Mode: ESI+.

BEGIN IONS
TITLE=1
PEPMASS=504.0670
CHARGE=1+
191.0285 73
201.0211 116
223.0142 93
238.0380 267
286.0527 145
302.0441 53
314.0421 54
318.0278 133
343.0418 60
344.0478 332
345.0557 80
346.0626 72
347.0286 345
350.0093 101
361.0513 59
362.0506 110
365.0322 212
375.0186 56
376.0197 930
377.0258 91
378.0143 114
379.0072 577
391.0471 113
394.0310 999
396.0294 82
409.0540 499
423.0296 60
438.0522 860
439.0549 120
440.0493 59
456.0621 399
486.0556 869 C23H10F2N7O2S+ (H2O lost)
487.0574 69
488.0509 136 C23H10F2N6O3S+•
504.0680 210 C23H12F2N7O3S+ (precursor)
END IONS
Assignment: C23H12F2N7O3S+ fits the precursor and fragments; [M+H]+ of C23H11F2N7O3S. Structure not assigned. Eluted at 526 s.

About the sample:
Species: Burkholderia cenocepacia
Acquired on: impact II
Strain: K56-2
Extract: ethyl acetate
Medium: M9 minimal medium
Genotype: hmgA mutant (pyomelanin-producing)
Method: positive mode, impact II
Study: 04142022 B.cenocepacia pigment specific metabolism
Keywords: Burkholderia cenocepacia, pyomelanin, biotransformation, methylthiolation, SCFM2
